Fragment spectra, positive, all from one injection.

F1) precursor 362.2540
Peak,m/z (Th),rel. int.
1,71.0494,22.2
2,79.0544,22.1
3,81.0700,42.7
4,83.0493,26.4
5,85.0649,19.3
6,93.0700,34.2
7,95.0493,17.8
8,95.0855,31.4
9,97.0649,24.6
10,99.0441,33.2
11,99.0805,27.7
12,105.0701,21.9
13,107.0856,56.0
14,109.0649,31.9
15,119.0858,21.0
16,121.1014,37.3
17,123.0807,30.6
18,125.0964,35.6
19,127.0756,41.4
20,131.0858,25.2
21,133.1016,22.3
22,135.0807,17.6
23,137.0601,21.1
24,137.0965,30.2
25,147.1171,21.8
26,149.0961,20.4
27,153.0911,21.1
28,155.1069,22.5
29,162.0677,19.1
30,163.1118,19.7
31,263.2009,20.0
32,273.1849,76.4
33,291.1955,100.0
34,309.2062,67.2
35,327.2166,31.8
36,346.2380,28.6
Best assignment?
Likely formula C18H32O6 ([M+NH4]+, ion C18H36NO6+). Eluted at 188 s.
Assigned peaks: 71.0494: C4H7O+ | 79.0544: C6H7+ | 81.0700: C6H9+ | 83.0493: C5H7O+ | 85.0649: C5H9O+ | 93.0700: C7H9+ | 95.0493: C6H7O+ | 95.0855: C7H11+ | 97.0649: C6H9O+ | 99.0441: C5H7O2+ | 99.0805: C6H11O+ | 105.0701: C8H9+ | 107.0856: C8H11+ | 109.0649: C7H9O+ | 119.0858: C9H11+ | 121.1014: C9H13+ | 123.0807: C8H11O+ | 125.0964: C8H13O+ | 127.0756: C7H11O2+ | 131.0858: C10H11+ | 133.1016: C10H13+ | 135.0807: C9H11O+ | 137.0601: C8H9O2+ | 137.0965: C9H13O+ | 147.1171: C11H15+ | 149.0961: C10H13O+ | 153.0911: C9H13O2+ | 155.1069: C9H15O2+ | 162.0677: C10H10O2+• | 163.1118: C11H15O+ | 263.2009: C17H27O2+ | 273.1849: C18H25O2+ | 291.1955: C18H27O3+ | 309.2062: C18H29O4+ | 327.2166: C18H31O5+

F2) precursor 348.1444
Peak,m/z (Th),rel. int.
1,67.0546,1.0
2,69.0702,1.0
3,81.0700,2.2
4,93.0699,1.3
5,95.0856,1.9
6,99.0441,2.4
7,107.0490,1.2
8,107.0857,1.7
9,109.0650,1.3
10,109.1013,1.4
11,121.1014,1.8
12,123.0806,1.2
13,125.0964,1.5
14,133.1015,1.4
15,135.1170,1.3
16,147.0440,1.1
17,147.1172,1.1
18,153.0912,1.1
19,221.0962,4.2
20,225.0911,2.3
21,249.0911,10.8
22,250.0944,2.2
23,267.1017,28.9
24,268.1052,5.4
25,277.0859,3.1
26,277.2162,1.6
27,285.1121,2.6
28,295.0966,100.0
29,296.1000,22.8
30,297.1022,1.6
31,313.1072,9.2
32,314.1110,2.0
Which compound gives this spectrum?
Likely formula C18H18O6 ([M+NH4]+, ion C18H22NO6+). Eluted at 192 s.
Chance of each structure for C18H18O6 [M+NH4]+: O=C(O)CCc1ccc(O)c(-c2cc(CCC(=O)O)ccc2O)c1: 0.21 | 2,2-bis(3-hydroxyphenyl)hexanedioic acid, O=C(O)CCCC(C(=O)O)(c1cccc(O)c1)c1cccc(O)c1: 0.05 | none of these: 0.74
Assigned peaks: 221.0962: C16H13O+ | 249.0911: C17H13O2+ | 267.1017: C17H15O3+ | 295.0966: C18H15O4+ | 313.1072: C18H17O5+

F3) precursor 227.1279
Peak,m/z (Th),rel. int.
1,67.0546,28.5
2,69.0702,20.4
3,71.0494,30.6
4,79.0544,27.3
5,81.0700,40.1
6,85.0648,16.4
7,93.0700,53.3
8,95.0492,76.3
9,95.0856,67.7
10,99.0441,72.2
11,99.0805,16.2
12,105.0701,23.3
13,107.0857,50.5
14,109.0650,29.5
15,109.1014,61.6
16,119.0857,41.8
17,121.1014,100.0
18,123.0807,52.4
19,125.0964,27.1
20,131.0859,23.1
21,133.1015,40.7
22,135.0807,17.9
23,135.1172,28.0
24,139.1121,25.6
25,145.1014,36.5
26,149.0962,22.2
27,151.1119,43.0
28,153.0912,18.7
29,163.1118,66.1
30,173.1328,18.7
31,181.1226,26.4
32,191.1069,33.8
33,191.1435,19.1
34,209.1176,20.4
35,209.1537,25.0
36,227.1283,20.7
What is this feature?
Composition C12H19O4+; not identified further. Eluted at 190 s.
Assigned peaks: 67.0546: C5H7+ | 69.0702: C5H9+ | 71.0494: C4H7O+ | 79.0544: C6H7+ | 81.0700: C6H9+ | 85.0648: C5H9O+ | 93.0700: C7H9+ | 95.0492: C6H7O+ | 95.0856: C7H11+ | 99.0441: C5H7O2+ | 99.0805: C6H11O+ | 105.0701: C8H9+ | 107.0857: C8H11+ | 109.0650: C7H9O+ | 109.1014: C8H13+ | 119.0857: C9H11+ | 121.1014: C9H13+ | 123.0807: C8H11O+ | 125.0964: C8H13O+ | 131.0859: C10H11+ | 133.1015: C10H13+ | 135.0807: C9H11O+ | 135.1172: C10H15+ | 139.1121: C9H15O+ | 145.1014: C11H13+ | 149.0962: C10H13O+ | 151.1119: C10H15O+ | 153.0912: C9H13O2+ | 163.1118: C11H15O+ | 181.1226: C11H17O2+ | 191.1069: C12H15O2+ | 209.1176: C12H17O3+ | 227.1283: precursor

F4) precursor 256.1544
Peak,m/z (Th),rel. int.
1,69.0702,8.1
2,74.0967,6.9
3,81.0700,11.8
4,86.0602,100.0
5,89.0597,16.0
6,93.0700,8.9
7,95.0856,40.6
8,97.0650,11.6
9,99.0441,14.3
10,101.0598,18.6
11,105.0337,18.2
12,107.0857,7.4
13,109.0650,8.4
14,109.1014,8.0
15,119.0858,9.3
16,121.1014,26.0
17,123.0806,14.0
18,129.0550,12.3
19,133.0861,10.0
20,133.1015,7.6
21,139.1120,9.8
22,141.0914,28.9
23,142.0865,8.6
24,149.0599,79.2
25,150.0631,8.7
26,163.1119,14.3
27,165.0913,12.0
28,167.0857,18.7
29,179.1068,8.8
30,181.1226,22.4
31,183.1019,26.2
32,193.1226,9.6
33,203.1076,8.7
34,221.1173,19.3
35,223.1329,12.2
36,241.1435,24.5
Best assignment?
Composition C13H22NO4+; not identified further. Eluted at 191 s.
Assigned peaks: 69.0702: C5H9+ | 81.0700: C6H9+ | 89.0597: C4H9O2+ | 93.0700: C7H9+ | 95.0856: C7H11+ | 97.0650: C6H9O+ | 99.0441: C5H7O2+ | 101.0598: C5H9O2+ | 105.0337: C7H5O+ | 107.0857: C8H11+ | 109.0650: C7H9O+ | 109.1014: C8H13+ | 119.0858: C9H11+ | 121.1014: C9H13+ | 123.0806: C8H11O+ | 129.0550: C6H9O3+ | 133.0861: C6H13O3+ | 133.1015: C10H13+ | 139.1120: C9H15O+ | 141.0914: C8H13O2+ | 163.1119: C11H15O+ | 165.0913: C10H13O2+ | 167.0857: C13H11+ | 179.1068: C11H15O2+ | 181.1226: C11H17O2+ | 183.1019: C10H15O3+ | 193.1226: C12H17O2+ | 203.1076: C13H15O2+ | 221.1173: C13H17O3+

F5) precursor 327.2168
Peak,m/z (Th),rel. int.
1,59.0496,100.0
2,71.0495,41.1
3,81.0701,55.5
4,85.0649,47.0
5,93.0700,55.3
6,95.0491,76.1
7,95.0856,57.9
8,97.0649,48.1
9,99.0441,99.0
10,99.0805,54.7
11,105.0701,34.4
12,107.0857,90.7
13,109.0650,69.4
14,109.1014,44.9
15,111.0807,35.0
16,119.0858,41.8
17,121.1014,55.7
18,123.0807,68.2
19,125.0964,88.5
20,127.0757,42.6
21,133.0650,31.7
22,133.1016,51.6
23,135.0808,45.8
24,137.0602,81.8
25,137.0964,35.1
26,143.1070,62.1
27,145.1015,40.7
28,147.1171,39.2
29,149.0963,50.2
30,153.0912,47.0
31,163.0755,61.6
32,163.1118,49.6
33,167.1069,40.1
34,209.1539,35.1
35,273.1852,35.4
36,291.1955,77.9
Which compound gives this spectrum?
Composition C18H31O5+; not identified further. Eluted at 189 s.
Assigned peaks: 59.0496: C3H7O+ | 71.0495: C4H7O+ | 81.0701: C6H9+ | 85.0649: C5H9O+ | 93.0700: C7H9+ | 95.0491: C6H7O+ | 95.0856: C7H11+ | 97.0649: C6H9O+ | 99.0441: C5H7O2+ | 99.0805: C6H11O+ | 105.0701: C8H9+ | 107.0857: C8H11+ | 109.0650: C7H9O+ | 109.1014: C8H13+ | 111.0807: C7H11O+ | 119.0858: C9H11+ | 121.1014: C9H13+ | 123.0807: C8H11O+ | 125.0964: C8H13O+ | 127.0757: C7H11O2+ | 133.0650: C9H9O+ | 133.1016: C10H13+ | 135.0808: C9H11O+ | 137.0602: C8H9O2+ | 137.0964: C9H13O+ | 143.1070: C8H15O2+ | 145.1015: C11H13+ | 147.1171: C11H15+ | 149.0963: C10H13O+ | 153.0912: C9H13O2+ | 163.0755: C10H11O2+ | 163.1118: C11H15O+ | 167.1069: C10H15O2+ | 209.1539: C13H21O2+ | 273.1852: C18H25O2+ | 291.1955: C18H27O3+

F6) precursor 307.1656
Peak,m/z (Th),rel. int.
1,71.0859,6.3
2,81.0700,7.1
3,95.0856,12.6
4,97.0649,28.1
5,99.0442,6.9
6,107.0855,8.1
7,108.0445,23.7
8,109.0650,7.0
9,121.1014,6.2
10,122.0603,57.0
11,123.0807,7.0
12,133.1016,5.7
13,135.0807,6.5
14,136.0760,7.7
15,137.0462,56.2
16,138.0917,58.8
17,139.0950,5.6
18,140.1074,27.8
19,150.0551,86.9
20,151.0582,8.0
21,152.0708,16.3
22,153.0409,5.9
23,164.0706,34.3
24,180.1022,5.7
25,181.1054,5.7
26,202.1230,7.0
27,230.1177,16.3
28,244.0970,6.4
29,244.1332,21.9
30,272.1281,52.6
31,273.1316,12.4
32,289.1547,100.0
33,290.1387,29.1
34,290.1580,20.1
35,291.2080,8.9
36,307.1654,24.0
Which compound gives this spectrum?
Composition C16H23N2O4+; not identified further. Eluted at 192 s.
Assigned peaks: 71.0859: C5H11+ | 81.0700: C6H9+ | 95.0856: C7H11+ | 97.0649: C6H9O+ | 99.0442: C5H7O2+ | 107.0855: C8H11+ | 108.0445: C6H6NO+ | 109.0650: C7H9O+ | 121.1014: C9H13+ | 122.0603: C7H8NO+ | 123.0807: C8H11O+ | 133.1016: C10H13+ | 135.0807: C9H11O+ | 136.0760: C8H10NO+ | 138.0917: C8H12NO+ | 140.1074: C8H14NO+ | 150.0551: C8H8NO2+ | 152.0708: C8H10NO2+ | 164.0706: C9H10NO2+ | 180.1022: C10H14NO2+ | 202.1230: C13H16NO+ | 230.1177: C14H16NO2+ | 244.0970: C14H14NO3+ | 244.1332: C15H18NO2+ | 272.1281: C16H18NO3+ | 289.1547: C16H21N2O3+ | 290.1387: C16H20NO4+ | 307.1654: precursor

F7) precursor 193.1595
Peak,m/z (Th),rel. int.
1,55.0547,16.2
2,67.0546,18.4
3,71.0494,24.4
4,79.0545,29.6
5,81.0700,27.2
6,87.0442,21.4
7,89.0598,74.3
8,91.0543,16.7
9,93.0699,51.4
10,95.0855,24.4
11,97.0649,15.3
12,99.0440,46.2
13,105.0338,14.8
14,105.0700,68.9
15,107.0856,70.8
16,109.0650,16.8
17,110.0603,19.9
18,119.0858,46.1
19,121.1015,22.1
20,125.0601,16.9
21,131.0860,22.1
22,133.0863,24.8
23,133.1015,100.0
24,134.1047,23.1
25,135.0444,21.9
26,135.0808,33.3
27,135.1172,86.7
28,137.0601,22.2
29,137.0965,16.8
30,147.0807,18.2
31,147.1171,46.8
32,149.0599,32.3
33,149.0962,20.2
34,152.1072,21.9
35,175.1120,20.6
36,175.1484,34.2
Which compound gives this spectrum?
Composition C13H21O+; not identified further. Eluted at 193 s.
Assigned peaks: 55.0547: C4H7+ | 67.0546: C5H7+ | 71.0494: C4H7O+ | 79.0545: C6H7+ | 81.0700: C6H9+ | 91.0543: C7H7+ | 93.0699: C7H9+ | 95.0855: C7H11+ | 97.0649: C6H9O+ | 105.0700: C8H9+ | 107.0856: C8H11+ | 109.0650: C7H9O+ | 119.0858: C9H11+ | 121.1015: C9H13+ | 131.0860: C10H11+ | 133.1015: C10H13+ | 135.0808: C9H11O+ | 135.1172: C10H15+ | 137.0965: C9H13O+ | 147.1171: C11H15+ | 149.0962: C10H13O+ | 175.1484: C13H19+

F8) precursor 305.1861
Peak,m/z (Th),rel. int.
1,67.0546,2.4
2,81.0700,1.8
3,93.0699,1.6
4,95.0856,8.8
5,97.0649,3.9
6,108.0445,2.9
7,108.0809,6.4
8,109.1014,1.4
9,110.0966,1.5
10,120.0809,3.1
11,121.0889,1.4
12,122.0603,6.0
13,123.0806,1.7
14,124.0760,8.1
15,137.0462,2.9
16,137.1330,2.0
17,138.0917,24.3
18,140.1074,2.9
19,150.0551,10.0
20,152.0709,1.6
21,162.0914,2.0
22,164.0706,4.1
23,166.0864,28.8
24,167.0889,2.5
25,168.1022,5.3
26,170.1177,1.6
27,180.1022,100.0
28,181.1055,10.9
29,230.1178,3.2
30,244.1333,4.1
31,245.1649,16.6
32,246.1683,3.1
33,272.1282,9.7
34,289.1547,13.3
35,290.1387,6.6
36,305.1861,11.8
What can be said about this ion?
Composition C17H25N2O3+; not identified further. Eluted at 191 s.
Assigned peaks: 95.0856: C7H11+ | 108.0809: C7H10N+ | 122.0603: C7H8NO+ | 124.0760: C7H10NO+ | 138.0917: C8H12NO+ | 150.0551: C8H8NO2+ | 164.0706: C9H10NO2+ | 166.0864: C9H12NO2+ | 168.1022: C9H14NO2+ | 180.1022: C10H14NO2+ | 244.1333: C15H18NO2+ | 245.1649: C15H21N2O+ | 289.1547: C16H21N2O3+ | 305.1861: precursor

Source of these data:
Species: Homo sapiens
Acquired on: Q Exactive
Study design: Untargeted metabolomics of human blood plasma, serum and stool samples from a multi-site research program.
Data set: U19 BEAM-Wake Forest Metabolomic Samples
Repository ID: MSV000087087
